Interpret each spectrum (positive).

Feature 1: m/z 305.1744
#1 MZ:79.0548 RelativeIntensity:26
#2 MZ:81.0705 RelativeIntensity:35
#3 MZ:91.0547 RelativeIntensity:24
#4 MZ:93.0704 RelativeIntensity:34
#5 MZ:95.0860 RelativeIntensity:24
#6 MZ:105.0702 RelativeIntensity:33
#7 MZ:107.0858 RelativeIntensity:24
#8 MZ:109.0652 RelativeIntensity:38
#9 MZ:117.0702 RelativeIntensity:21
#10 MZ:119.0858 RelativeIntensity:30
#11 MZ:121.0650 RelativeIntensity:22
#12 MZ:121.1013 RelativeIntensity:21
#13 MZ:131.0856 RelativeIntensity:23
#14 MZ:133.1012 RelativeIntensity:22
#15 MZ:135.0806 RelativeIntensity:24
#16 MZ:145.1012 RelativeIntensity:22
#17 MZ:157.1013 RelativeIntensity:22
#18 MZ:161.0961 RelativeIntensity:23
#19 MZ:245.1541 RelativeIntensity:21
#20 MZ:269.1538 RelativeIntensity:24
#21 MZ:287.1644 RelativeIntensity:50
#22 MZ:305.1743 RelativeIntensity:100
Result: Ion formula C18H25O4+; adduct and structure open. Elutes at 479 s.
Peak formulas, by exact mass: 305.1743 = precursor; 287.1644 = C18H23O3+ (loss of H2O); 269.1538 = C18H21O2+ (loss of 2 H2O); 245.1541 = C16H21O2+ (loss of C2H4O2); 161.0961 = C11H13O+; 157.1013 = C12H13+; 135.0806 = C9H11O+; 131.0856 = C10H11+; 121.0650 = C8H9O+; 119.0858 = C9H11+; 117.0702 = C9H9+; 109.0652 = C7H9O+; 107.0858 = C8H11+; 105.0702 = C8H9+; 95.0860 = C7H11+; 93.0704 = C7H9+; 91.0547 = C7H7+; 81.0705 = C6H9+; 79.0548 = C6H7+

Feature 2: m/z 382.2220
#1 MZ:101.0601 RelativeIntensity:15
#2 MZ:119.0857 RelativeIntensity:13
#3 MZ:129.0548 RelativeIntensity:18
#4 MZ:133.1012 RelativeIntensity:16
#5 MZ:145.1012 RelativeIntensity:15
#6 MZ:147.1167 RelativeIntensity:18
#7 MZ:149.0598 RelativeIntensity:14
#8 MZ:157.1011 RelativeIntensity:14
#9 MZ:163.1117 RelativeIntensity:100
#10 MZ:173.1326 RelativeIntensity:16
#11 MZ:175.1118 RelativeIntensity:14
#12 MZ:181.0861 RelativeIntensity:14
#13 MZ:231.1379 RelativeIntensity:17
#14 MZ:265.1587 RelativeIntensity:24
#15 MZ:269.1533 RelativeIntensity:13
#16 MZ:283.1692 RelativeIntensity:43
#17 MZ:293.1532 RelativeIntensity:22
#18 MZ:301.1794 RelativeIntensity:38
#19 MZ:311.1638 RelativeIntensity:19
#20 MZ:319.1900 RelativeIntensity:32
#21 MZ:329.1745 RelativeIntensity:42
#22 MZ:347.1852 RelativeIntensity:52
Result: C20H32NO6+; most likely C20H28O6 as [M+NH4]+. No structure assigned. Elutes at 480 s.
Peak formulas, by exact mass: 347.1852 = C20H27O5+ (loss of H2O + NH3); 329.1745 = C20H25O4+ (loss of 2 H2O + NH3); 319.1900 = C19H27O4+ (loss of CH5NO2); 311.1638 = C20H23O3+ (loss of H9NO3); 301.1794 = C19H25O3+ (loss of CH7NO3); 293.1532 = C20H21O2+ (loss of H11NO4); 283.1692 = C19H23O2+ (loss of CH9NO4); 269.1533 = C18H21O2+; 265.1587 = C19H21O+; 231.1379 = C15H19O2+; 181.0861 = C10H13O3+; 175.1118 = C12H15O+; 173.1326 = C13H17+; 163.1117 = C11H15O+; 157.1011 = C12H13+; 149.0598 = C9H9O2+; 147.1167 = C11H15+; 129.0548 = C6H9O3+; 119.0857 = C9H11+; 101.0601 = C5H9O2+

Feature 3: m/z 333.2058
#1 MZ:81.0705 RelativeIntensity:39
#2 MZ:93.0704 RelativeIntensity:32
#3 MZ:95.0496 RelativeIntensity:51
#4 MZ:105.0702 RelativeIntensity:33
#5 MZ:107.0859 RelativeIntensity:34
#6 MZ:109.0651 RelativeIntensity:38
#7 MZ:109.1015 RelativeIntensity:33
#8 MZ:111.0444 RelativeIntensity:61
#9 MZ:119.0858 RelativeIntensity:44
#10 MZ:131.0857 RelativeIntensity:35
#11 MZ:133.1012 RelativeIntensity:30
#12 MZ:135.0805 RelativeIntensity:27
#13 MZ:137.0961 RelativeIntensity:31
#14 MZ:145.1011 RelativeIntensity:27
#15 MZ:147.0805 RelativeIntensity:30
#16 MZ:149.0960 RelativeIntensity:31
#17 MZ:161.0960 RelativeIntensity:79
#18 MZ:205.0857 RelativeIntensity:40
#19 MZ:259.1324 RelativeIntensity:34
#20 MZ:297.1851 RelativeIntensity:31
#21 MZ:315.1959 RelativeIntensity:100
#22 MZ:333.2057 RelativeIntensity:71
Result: Ion formula C20H29O4+; adduct and structure open. Elutes at 481 s.
Peak formulas, by exact mass: 333.2057 = precursor; 315.1959 = C20H27O3+ (loss of H2O); 297.1851 = C20H25O2+ (loss of 2 H2O); 259.1324 = C16H19O3+ (loss of C4H10O); 205.0857 = C12H13O3+; 161.0960 = C11H13O+; 149.0960 = C10H13O+; 137.0961 = C9H13O+; 135.0805 = C9H11O+; 131.0857 = C10H11+; 119.0858 = C9H11+; 111.0444 = C6H7O2+; 109.1015 = C8H13+; 109.0651 = C7H9O+; 107.0859 = C8H11+; 105.0702 = C8H9+; 95.0496 = C6H7O+; 93.0704 = C7H9+; 81.0705 = C6H9+

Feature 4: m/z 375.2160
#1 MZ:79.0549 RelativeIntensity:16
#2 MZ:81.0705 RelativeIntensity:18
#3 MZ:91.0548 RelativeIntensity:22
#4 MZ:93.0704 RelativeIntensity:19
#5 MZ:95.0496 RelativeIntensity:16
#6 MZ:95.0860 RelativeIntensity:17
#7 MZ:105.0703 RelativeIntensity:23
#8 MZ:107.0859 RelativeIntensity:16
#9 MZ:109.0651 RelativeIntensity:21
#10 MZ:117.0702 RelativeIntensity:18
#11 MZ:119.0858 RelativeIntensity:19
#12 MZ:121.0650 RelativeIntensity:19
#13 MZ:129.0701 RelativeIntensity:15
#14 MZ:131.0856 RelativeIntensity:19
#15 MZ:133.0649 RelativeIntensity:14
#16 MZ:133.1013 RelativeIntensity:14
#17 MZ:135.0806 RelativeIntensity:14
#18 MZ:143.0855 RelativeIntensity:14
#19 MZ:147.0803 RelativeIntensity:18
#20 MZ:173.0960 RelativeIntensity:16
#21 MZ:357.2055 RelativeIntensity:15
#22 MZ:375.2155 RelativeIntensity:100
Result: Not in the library, but it fragments like Bufarenogin (CC12CCC(O)CC1CCC1C2C(=O)C(O)C2(C)C(c3ccc(=O)oc3)CCC12O) offset by -42.0106 = -C2H2O. That gives C22H30O5 ([M+H]+). The formula is firmer than the structure. Elutes at 481 s.
Peak formulas, by exact mass: 375.2155 = precursor; 357.2055 = C22H29O4+ (loss of H2O); 173.0960 = C12H13O+; 143.0855 = C11H11+; 135.0806 = C9H11O+; 133.0649 = C9H9O+; 131.0856 = C10H11+; 129.0701 = C10H9+; 121.0650 = C8H9O+; 119.0858 = C9H11+; 117.0702 = C9H9+; 109.0651 = C7H9O+; 107.0859 = C8H11+; 105.0703 = C8H9+; 95.0860 = C7H11+; 95.0496 = C6H7O+; 93.0704 = C7H9+; 91.0548 = C7H7+; 81.0705 = C6H9+; 79.0549 = C6H7+

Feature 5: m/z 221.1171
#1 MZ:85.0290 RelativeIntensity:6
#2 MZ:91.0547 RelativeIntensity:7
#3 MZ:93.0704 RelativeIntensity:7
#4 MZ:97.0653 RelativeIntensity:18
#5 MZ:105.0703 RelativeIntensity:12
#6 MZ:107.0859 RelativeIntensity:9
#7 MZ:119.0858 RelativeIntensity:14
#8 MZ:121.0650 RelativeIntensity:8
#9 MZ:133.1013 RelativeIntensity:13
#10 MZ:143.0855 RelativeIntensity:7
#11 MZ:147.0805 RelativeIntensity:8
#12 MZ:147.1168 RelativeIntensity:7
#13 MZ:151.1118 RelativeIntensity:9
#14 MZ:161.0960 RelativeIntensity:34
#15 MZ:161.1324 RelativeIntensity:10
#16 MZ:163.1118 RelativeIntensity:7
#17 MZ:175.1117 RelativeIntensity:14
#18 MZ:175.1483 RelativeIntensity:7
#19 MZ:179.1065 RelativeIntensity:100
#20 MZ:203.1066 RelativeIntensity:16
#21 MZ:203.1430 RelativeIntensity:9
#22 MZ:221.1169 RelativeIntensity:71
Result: Ion formula C13H17O3+; adduct and structure open. Elutes at 481 s.
Peak formulas, by exact mass: 221.1169 = precursor; 203.1066 = C13H15O2+ (loss of H2O); 179.1065 = C11H15O2+ (loss of C2H2O); 175.1117 = C12H15O+ (loss of CH2O2); 163.1118 = C11H15O+ (loss of C2H2O2); 161.0960 = C11H13O+ (loss of C2H4O2); 151.1118 = C10H15O+ (loss of C3H2O2); 147.1168 = C11H15+ (loss of C2H2O3); 143.0855 = C11H11+ (loss of C2H6O3); 121.0650 = C8H9O+; 119.0858 = C9H11+; 107.0859 = C8H11+; 105.0703 = C8H9+; 97.0653 = C6H9O+; 93.0704 = C7H9+; 91.0547 = C7H7+; 85.0290 = C4H5O2+

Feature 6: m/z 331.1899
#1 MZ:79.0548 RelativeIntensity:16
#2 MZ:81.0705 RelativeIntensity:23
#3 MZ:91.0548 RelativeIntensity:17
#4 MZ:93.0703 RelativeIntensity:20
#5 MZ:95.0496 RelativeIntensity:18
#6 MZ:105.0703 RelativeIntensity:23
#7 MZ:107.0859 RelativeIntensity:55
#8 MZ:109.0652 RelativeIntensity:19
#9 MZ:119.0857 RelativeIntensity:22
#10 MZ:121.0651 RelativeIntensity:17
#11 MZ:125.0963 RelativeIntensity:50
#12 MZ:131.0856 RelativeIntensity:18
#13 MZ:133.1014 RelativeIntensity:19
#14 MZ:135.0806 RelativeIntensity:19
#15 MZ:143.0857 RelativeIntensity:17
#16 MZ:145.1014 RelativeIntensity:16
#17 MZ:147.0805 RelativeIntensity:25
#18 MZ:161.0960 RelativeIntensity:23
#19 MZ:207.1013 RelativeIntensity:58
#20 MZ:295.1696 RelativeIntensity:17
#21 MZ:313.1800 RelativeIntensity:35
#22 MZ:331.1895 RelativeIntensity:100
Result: Ion formula C20H27O4+; adduct and structure open. Elutes at 482 s.
Peak formulas, by exact mass: 331.1895 = precursor; 313.1800 = C20H25O3+ (loss of H2O); 295.1696 = C20H23O2+ (loss of 2 H2O); 207.1013 = C12H15O3+; 161.0960 = C11H13O+; 143.0857 = C11H11+; 135.0806 = C9H11O+; 131.0856 = C10H11+; 125.0963 = C8H13O+; 121.0651 = C8H9O+; 119.0857 = C9H11+; 109.0652 = C7H9O+; 107.0859 = C8H11+; 105.0703 = C8H9+; 95.0496 = C6H7O+; 93.0703 = C7H9+; 91.0548 = C7H7+; 81.0705 = C6H9+; 79.0548 = C6H7+

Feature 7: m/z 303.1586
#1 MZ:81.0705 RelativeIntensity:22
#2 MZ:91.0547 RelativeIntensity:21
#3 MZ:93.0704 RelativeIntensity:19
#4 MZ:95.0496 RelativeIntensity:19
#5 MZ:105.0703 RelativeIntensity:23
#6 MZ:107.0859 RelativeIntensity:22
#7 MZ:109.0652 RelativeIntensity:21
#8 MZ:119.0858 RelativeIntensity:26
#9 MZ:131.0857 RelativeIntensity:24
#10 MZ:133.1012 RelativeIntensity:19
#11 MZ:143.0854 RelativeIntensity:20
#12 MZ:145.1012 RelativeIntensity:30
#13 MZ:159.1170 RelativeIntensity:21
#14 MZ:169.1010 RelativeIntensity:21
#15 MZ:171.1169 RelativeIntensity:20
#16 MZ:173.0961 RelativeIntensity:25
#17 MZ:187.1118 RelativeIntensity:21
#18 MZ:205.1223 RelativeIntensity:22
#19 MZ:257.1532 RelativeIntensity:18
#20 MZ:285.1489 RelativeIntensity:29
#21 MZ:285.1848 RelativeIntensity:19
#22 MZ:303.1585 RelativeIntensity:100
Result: Ion formula C18H23O4+; adduct and structure open. Elutes at 482 s.
Peak formulas, by exact mass: 303.1585 = precursor; 285.1489 = C18H21O3+ (loss of H2O); 257.1532 = C17H21O2+ (loss of CH2O2); 205.1223 = C13H17O2+ (loss of C5H6O2); 187.1118 = C13H15O+; 173.0961 = C12H13O+; 171.1169 = C13H15+; 169.1010 = C13H13+; 159.1170 = C12H15+; 143.0854 = C11H11+; 131.0857 = C10H11+; 119.0858 = C9H11+; 109.0652 = C7H9O+; 107.0859 = C8H11+; 105.0703 = C8H9+; 95.0496 = C6H7O+; 93.0704 = C7H9+; 91.0547 = C7H7+; 81.0705 = C6H9+

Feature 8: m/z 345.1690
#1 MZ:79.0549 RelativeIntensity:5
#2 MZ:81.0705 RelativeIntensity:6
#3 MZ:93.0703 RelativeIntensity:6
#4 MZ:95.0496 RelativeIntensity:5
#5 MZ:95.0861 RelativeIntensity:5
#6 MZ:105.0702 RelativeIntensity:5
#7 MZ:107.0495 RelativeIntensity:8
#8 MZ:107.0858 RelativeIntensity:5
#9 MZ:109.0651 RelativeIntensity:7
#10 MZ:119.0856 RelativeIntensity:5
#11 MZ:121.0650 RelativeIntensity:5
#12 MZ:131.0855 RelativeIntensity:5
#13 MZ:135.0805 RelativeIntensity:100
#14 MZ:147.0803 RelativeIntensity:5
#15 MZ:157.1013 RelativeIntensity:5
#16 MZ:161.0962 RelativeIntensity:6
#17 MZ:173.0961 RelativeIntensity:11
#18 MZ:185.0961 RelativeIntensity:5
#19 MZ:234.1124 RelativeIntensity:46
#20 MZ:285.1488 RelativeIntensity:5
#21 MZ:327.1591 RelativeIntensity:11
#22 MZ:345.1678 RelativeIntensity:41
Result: Ion formula C20H25O5+; adduct and structure open. Elutes at 482 s.
Peak formulas, by exact mass: 345.1678 = precursor; 327.1591 = C20H23O4+ (loss of H2O); 285.1488 = C18H21O3+ (loss of C2H4O2); 185.0961 = C13H13O+; 173.0961 = C12H13O+; 161.0962 = C11H13O+; 157.1013 = C12H13+; 135.0805 = C9H11O+; 131.0855 = C10H11+; 121.0650 = C8H9O+; 119.0856 = C9H11+; 109.0651 = C7H9O+; 107.0858 = C8H11+; 107.0495 = C7H7O+; 105.0702 = C8H9+; 95.0861 = C7H11+; 95.0496 = C6H7O+; 93.0703 = C7H9+; 81.0705 = C6H9+; 79.0549 = C6H7+

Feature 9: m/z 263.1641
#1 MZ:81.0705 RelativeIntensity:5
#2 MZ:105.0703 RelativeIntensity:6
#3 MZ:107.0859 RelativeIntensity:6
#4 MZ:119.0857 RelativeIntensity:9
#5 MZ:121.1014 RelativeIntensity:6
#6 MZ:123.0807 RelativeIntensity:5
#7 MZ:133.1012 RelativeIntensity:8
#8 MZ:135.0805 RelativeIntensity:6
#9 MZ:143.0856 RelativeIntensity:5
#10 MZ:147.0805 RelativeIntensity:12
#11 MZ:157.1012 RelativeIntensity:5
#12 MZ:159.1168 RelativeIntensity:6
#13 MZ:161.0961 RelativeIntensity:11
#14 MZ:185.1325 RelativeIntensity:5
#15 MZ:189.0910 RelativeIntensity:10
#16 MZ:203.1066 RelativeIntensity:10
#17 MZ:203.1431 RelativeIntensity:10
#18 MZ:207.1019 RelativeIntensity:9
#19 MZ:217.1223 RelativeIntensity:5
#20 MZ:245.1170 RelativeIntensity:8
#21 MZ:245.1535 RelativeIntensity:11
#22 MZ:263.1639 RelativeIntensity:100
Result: Ion formula C16H23O3+; adduct and structure open. Elutes at 483 s.
Peak formulas, by exact mass: 263.1639 = precursor; 245.1535 = C16H21O2+ (loss of H2O); 217.1223 = C14H17O2+ (loss of C2H6O); 207.1019 = C12H15O3+ (loss of C4H8); 203.1431 = C14H19O+ (loss of C2H4O2); 203.1066 = C13H15O2+ (loss of C3H8O); 189.0910 = C12H13O2+ (loss of C4H10O); 185.1325 = C14H17+ (loss of C2H6O3); 161.0961 = C11H13O+; 159.1168 = C12H15+; 157.1012 = C12H13+; 143.0856 = C11H11+; 135.0805 = C9H11O+; 123.0807 = C8H11O+; 119.0857 = C9H11+; 107.0859 = C8H11+; 105.0703 = C8H9+; 81.0705 = C6H9+

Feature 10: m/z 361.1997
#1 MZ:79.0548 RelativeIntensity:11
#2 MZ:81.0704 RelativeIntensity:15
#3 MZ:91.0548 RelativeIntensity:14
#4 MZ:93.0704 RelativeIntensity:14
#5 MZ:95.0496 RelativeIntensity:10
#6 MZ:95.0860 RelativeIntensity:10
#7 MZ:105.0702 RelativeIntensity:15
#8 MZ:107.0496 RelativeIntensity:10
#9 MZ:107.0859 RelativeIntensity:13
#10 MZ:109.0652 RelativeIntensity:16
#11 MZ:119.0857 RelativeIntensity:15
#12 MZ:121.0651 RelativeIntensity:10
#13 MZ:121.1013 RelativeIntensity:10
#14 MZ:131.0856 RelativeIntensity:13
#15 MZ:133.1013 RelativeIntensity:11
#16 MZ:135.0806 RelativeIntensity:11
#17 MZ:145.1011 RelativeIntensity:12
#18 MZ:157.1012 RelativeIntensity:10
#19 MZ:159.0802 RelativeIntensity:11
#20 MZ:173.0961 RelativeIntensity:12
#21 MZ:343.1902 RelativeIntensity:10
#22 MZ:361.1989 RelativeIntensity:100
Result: Formula C21H28O5, ion [M+H]+. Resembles Cortisone (CC12CCC(=O)C=C1CCC1C2C(=O)CC2(C)C1CCC2(O)C(=O)CO) but not peak for peak; possibly an isomer. Elutes at 483 s.
Peak formulas, by exact mass: 361.1989 = precursor; 173.0961 = C12H13O+; 159.0802 = C11H11O+; 157.1012 = C12H13+; 135.0806 = C9H11O+; 131.0856 = C10H11+; 121.0651 = C8H9O+; 119.0857 = C9H11+; 109.0652 = C7H9O+; 107.0859 = C8H11+; 107.0496 = C7H7O+; 105.0702 = C8H9+; 95.0860 = C7H11+; 93.0704 = C7H9+; 91.0548 = C7H7+; 81.0704 = C6H9+; 79.0548 = C6H7+

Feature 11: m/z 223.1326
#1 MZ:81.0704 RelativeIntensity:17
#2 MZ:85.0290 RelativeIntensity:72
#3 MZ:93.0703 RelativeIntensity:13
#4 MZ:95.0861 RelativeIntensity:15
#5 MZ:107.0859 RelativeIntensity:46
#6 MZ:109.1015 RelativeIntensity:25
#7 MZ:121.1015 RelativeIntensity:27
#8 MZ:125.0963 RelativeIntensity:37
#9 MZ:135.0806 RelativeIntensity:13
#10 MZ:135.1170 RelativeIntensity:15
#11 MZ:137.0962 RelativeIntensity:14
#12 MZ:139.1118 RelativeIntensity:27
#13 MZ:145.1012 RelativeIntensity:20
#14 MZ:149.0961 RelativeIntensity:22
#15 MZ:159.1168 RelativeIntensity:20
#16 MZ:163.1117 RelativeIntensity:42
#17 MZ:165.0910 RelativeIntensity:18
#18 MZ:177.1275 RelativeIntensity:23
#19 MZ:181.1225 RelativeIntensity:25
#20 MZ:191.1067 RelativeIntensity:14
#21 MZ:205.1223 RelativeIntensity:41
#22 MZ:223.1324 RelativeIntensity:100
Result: Ion formula C13H19O3+; adduct and structure open. Elutes at 485 s.
Peak formulas, by exact mass: 223.1324 = precursor; 205.1223 = C13H17O2+ (loss of H2O); 191.1067 = C12H15O2+ (loss of CH4O); 181.1225 = C11H17O2+ (loss of C2H2O); 177.1275 = C12H17O+ (loss of CH2O2); 165.0910 = C10H13O2+ (loss of C3H6O); 163.1117 = C11H15O+ (loss of C2H4O2); 159.1168 = C12H15+ (loss of CH2O2 + H2O); 149.0961 = C10H13O+ (loss of C3H6O2); 139.1118 = C9H15O+ (loss of C4H4O2); 137.0962 = C9H13O+ (loss of C4H6O2); 135.1170 = C10H15+ (loss of C3H4O3); 135.0806 = C9H11O+ (loss of C4H8O2); 125.0963 = C8H13O+ (loss of C5H6O2); 109.1015 = C8H13+; 107.0859 = C8H11+; 95.0861 = C7H11+; 93.0703 = C7H9+; 85.0290 = C4H5O2+; 81.0704 = C6H9+

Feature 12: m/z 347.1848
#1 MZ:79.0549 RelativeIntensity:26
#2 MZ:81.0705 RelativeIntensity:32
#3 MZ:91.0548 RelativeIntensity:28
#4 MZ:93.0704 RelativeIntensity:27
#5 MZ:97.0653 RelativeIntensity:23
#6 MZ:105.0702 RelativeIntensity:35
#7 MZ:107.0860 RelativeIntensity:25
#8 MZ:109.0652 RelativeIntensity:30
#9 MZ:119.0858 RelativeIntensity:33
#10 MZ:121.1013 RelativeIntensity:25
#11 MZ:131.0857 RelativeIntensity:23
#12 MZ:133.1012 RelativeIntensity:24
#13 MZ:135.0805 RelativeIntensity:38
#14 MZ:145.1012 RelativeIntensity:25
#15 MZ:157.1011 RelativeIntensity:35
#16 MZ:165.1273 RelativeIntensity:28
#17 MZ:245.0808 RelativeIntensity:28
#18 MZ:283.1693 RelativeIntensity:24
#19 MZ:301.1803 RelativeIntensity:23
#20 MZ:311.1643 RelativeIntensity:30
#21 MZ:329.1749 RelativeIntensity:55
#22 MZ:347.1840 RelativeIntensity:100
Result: Ion formula C20H27O5+; adduct and structure open. Elutes at 485 s.
Peak formulas, by exact mass: 347.1840 = precursor; 329.1749 = C20H25O4+ (loss of H2O); 311.1643 = C20H23O3+ (loss of 2 H2O); 301.1803 = C19H25O3+ (loss of CH2O2); 283.1693 = C19H23O2+ (loss of CH2O2 + H2O); 245.0808 = C14H13O4+; 165.1273 = C11H17O+; 157.1011 = C12H13+; 135.0805 = C9H11O+; 131.0857 = C10H11+; 119.0858 = C9H11+; 109.0652 = C7H9O+; 107.0860 = C8H11+; 105.0702 = C8H9+; 97.0653 = C6H9O+; 93.0704 = C7H9+; 91.0548 = C7H7+; 81.0705 = C6H9+; 79.0549 = C6H7+

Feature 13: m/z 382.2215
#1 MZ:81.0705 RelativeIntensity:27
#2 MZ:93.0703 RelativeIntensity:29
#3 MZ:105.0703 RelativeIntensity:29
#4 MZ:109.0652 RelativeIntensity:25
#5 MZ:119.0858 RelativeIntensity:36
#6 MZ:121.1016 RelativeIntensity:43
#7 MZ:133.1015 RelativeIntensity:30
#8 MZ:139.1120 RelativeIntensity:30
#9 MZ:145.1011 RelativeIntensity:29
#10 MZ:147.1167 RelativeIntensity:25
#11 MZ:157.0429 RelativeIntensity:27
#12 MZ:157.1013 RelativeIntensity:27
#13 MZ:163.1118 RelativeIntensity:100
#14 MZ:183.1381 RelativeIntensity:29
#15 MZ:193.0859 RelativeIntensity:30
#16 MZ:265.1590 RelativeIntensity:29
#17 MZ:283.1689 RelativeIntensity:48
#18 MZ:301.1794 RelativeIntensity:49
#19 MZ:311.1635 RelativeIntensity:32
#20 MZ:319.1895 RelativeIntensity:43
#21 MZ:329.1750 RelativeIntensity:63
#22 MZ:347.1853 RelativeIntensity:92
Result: C20H32NO6+; most likely C20H28O6 as [M+NH4]+. No structure assigned. Elutes at 485 s.
Peak formulas, by exact mass: 347.1853 = C20H27O5+ (loss of H2O + NH3); 329.1750 = C20H25O4+ (loss of 2 H2O + NH3); 311.1635 = C20H23O3+ (loss of H9NO3); 301.1794 = C19H25O3+ (loss of CH7NO3); 283.1689 = C19H23O2+ (loss of CH9NO4); 265.1590 = C19H21O+; 193.0859 = C11H13O3+; 183.1381 = C11H19O2+; 163.1118 = C11H15O+; 157.1013 = C12H13+; 147.1167 = C11H15+; 139.1120 = C9H15O+; 119.0858 = C9H11+; 109.0652 = C7H9O+; 105.0703 = C8H9+; 93.0703 = C7H9+; 81.0705 = C6H9+

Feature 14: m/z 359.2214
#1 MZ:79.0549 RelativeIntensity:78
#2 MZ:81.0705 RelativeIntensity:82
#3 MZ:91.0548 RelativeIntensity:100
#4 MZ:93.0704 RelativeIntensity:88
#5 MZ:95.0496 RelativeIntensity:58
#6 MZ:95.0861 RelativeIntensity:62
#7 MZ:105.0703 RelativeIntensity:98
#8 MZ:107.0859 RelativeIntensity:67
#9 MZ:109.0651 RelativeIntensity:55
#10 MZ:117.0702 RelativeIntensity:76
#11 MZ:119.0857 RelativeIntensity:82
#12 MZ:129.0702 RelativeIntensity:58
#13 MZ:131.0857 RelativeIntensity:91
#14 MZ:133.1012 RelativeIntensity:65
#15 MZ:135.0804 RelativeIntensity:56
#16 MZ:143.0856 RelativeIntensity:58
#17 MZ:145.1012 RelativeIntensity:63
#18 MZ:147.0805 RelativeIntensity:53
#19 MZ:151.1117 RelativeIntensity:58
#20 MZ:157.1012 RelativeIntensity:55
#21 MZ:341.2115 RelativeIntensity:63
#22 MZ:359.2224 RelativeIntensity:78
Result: C22H31O4+; most likely C22H30O4 as [M+H]+. No structure assigned. Elutes at 486 s.
Possible structures for C22H30O4 [M+H]+ (probability): Canrenoic acid, CC12CCC(=O)C=C1C=CC1C2CCC2(C)C1CCC2(O)CCC(=O)O: 24%; 13-epi-13-J4-NeuroP, CCC1C(=O)C=CC1C=CC(O)CC=CCC=CCC=CCCC(=O)O: 4%; other: 72%
Peak formulas, by exact mass: 359.2224 = precursor; 341.2115 = C22H29O3+ (loss of H2O); 157.1012 = C12H13+; 151.1117 = C10H15O+; 143.0856 = C11H11+; 135.0804 = C9H11O+; 131.0857 = C10H11+; 129.0702 = C10H9+; 119.0857 = C9H11+; 117.0702 = C9H9+; 109.0651 = C7H9O+; 107.0859 = C8H11+; 105.0703 = C8H9+; 95.0861 = C7H11+; 95.0496 = C6H7O+; 93.0704 = C7H9+; 91.0548 = C7H7+; 81.0705 = C6H9+; 79.0549 = C6H7+

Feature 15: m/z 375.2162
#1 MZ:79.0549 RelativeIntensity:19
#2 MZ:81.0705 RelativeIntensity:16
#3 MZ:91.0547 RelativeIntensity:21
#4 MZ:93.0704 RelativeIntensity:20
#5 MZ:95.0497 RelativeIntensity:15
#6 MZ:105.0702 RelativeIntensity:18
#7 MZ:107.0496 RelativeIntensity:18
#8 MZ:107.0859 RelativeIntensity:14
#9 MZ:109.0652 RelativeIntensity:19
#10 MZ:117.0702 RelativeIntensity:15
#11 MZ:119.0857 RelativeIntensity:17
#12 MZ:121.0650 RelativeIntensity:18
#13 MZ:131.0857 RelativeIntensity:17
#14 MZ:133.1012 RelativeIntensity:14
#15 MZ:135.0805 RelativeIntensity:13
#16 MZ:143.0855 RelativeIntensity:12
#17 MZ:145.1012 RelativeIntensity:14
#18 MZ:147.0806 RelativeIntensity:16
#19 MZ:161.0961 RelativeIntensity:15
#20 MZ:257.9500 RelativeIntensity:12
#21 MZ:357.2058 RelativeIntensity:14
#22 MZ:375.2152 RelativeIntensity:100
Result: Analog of Bufarenogin (CC12CCC(O)CC1CCC1C2C(=O)C(O)C2(C)C(c3ccc(=O)oc3)CCC12O); mass difference -42.0106, -C2H2O. So [M+H]+ of C22H30O5. The link is tentative. Elutes at 487 s.
Peak formulas, by exact mass: 375.2152 = precursor; 357.2058 = C22H29O4+ (loss of H2O); 161.0961 = C11H13O+; 143.0855 = C11H11+; 135.0805 = C9H11O+; 131.0857 = C10H11+; 121.0650 = C8H9O+; 119.0857 = C9H11+; 117.0702 = C9H9+; 109.0652 = C7H9O+; 107.0859 = C8H11+; 107.0496 = C7H7O+; 105.0702 = C8H9+; 95.0497 = C6H7O+; 93.0704 = C7H9+; 91.0547 = C7H7+; 81.0705 = C6H9+; 79.0549 = C6H7+

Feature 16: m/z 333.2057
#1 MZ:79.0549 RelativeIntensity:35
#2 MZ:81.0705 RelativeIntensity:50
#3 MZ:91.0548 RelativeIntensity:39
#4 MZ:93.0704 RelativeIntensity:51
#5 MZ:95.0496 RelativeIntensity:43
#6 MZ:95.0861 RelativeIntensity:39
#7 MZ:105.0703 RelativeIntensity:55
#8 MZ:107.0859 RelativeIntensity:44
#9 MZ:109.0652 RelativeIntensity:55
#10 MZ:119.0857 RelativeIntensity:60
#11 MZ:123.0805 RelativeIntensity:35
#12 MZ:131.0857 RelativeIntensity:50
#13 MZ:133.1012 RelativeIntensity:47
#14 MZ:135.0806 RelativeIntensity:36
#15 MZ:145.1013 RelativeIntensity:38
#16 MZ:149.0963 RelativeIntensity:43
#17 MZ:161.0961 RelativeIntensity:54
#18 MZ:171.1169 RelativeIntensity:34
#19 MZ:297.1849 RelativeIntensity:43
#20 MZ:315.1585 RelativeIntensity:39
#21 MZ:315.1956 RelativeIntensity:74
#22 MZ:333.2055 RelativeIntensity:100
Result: Ion formula C20H29O4+; adduct and structure open. Elutes at 487 s.
Peak formulas, by exact mass: 333.2055 = precursor; 315.1956 = C20H27O3+ (loss of H2O); 297.1849 = C20H25O2+ (loss of 2 H2O); 171.1169 = C13H15+; 161.0961 = C11H13O+; 149.0963 = C10H13O+; 135.0806 = C9H11O+; 131.0857 = C10H11+; 123.0805 = C8H11O+; 119.0857 = C9H11+; 109.0652 = C7H9O+; 107.0859 = C8H11+; 105.0703 = C8H9+; 95.0861 = C7H11+; 95.0496 = C6H7O+; 93.0704 = C7H9+; 91.0548 = C7H7+; 81.0705 = C6H9+; 79.0549 = C6H7+

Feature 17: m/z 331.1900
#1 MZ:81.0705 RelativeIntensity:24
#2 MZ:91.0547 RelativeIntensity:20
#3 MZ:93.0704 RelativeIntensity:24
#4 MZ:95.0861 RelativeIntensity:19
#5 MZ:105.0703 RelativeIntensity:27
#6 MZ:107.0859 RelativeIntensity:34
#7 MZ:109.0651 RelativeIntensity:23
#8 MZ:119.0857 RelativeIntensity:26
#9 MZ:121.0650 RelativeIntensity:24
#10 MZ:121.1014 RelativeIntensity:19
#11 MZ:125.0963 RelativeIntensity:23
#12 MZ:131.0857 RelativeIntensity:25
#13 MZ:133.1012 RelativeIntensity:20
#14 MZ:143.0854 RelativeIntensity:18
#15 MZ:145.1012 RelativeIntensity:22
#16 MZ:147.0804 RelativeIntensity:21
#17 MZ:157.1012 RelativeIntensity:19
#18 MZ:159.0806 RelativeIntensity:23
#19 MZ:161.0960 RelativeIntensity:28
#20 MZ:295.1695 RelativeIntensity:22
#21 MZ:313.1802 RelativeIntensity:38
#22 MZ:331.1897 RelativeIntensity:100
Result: Ion formula C20H27O4+; adduct and structure open. Elutes at 488 s.
Peak formulas, by exact mass: 331.1897 = precursor; 313.1802 = C20H25O3+ (loss of H2O); 295.1695 = C20H23O2+ (loss of 2 H2O); 161.0960 = C11H13O+; 159.0806 = C11H11O+; 157.1012 = C12H13+; 143.0854 = C11H11+; 131.0857 = C10H11+; 125.0963 = C8H13O+; 121.0650 = C8H9O+; 119.0857 = C9H11+; 109.0651 = C7H9O+; 107.0859 = C8H11+; 105.0703 = C8H9+; 95.0861 = C7H11+; 93.0704 = C7H9+; 91.0547 = C7H7+; 81.0705 = C6H9+

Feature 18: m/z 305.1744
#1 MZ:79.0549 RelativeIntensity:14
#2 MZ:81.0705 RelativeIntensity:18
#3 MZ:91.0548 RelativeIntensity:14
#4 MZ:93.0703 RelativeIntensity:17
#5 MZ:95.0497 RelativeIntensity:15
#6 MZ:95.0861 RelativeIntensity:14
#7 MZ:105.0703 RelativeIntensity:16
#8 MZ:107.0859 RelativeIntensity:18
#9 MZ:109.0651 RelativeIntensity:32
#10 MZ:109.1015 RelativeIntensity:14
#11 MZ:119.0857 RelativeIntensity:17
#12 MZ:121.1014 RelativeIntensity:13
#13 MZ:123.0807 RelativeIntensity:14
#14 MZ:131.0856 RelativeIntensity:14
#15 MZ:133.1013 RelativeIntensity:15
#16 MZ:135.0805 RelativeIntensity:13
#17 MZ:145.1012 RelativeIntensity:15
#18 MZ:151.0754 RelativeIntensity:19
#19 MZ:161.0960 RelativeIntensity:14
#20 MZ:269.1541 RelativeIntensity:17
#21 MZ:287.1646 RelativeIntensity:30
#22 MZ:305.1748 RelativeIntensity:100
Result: Ion formula C18H25O4+; adduct and structure open. Elutes at 488 s.
Peak formulas, by exact mass: 305.1748 = precursor; 287.1646 = C18H23O3+ (loss of H2O); 269.1541 = C18H21O2+ (loss of 2 H2O); 161.0960 = C11H13O+; 151.0754 = C9H11O2+; 135.0805 = C9H11O+; 131.0856 = C10H11+; 123.0807 = C8H11O+; 119.0857 = C9H11+; 109.1015 = C8H13+; 109.0651 = C7H9O+; 107.0859 = C8H11+; 105.0703 = C8H9+; 95.0861 = C7H11+; 95.0497 = C6H7O+; 93.0703 = C7H9+; 91.0548 = C7H7+; 81.0705 = C6H9+; 79.0549 = C6H7+

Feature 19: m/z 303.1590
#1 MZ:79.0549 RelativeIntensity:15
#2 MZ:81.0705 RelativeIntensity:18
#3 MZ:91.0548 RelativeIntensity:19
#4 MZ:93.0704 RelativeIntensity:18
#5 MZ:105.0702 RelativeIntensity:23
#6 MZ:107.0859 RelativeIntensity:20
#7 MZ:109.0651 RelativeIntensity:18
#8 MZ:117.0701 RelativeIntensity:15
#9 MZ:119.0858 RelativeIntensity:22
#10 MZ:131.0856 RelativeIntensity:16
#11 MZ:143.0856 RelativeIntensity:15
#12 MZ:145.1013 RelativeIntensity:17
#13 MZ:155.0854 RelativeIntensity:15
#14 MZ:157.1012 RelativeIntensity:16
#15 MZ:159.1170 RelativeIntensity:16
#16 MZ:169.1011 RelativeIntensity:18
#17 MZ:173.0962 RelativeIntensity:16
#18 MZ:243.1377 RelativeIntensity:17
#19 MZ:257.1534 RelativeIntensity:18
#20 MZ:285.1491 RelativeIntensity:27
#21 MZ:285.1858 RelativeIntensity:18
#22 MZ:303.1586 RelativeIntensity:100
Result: Ion formula C18H23O4+; adduct and structure open. Elutes at 489 s.
Peak formulas, by exact mass: 303.1586 = precursor; 285.1491 = C18H21O3+ (loss of H2O); 257.1534 = C17H21O2+ (loss of CH2O2); 243.1377 = C16H19O2+ (loss of C2H4O2); 173.0962 = C12H13O+; 169.1011 = C13H13+; 159.1170 = C12H15+; 157.1012 = C12H13+; 155.0854 = C12H11+; 143.0856 = C11H11+; 131.0856 = C10H11+; 119.0858 = C9H11+; 117.0701 = C9H9+; 109.0651 = C7H9O+; 107.0859 = C8H11+; 105.0702 = C8H9+; 93.0704 = C7H9+; 91.0548 = C7H7+; 81.0705 = C6H9+; 79.0549 = C6H7+

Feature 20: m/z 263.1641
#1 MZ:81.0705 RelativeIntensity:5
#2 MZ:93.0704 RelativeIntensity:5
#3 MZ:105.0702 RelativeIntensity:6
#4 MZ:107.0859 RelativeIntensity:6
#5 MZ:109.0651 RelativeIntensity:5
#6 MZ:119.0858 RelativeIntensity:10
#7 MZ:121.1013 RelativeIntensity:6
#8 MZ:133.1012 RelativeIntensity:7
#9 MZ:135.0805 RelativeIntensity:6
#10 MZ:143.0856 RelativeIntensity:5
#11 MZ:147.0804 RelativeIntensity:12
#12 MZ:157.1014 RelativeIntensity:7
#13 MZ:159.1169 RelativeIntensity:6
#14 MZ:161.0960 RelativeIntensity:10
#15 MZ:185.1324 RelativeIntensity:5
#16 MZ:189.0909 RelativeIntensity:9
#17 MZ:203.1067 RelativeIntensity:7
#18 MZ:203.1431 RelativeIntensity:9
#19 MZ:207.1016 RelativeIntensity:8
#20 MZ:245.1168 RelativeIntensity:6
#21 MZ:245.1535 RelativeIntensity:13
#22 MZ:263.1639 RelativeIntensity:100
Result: Ion formula C16H23O3+; adduct and structure open. Elutes at 489 s.
Peak formulas, by exact mass: 263.1639 = precursor; 245.1535 = C16H21O2+ (loss of H2O); 207.1016 = C12H15O3+ (loss of C4H8); 203.1431 = C14H19O+ (loss of C2H4O2); 203.1067 = C13H15O2+ (loss of C3H8O); 189.0909 = C12H13O2+ (loss of C4H10O); 185.1324 = C14H17+ (loss of C2H6O3); 161.0960 = C11H13O+; 159.1169 = C12H15+; 157.1014 = C12H13+; 143.0856 = C11H11+; 135.0805 = C9H11O+; 119.0858 = C9H11+; 109.0651 = C7H9O+; 107.0859 = C8H11+; 105.0702 = C8H9+; 93.0704 = C7H9+; 81.0705 = C6H9+

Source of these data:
Source given for the study: environmental samples
Acquired on: Q Exactive
Preparation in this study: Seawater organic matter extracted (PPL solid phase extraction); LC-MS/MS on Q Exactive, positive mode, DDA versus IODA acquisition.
Method: IODA acquisition, positive mode
Material: seawater dissolved organic matter
Data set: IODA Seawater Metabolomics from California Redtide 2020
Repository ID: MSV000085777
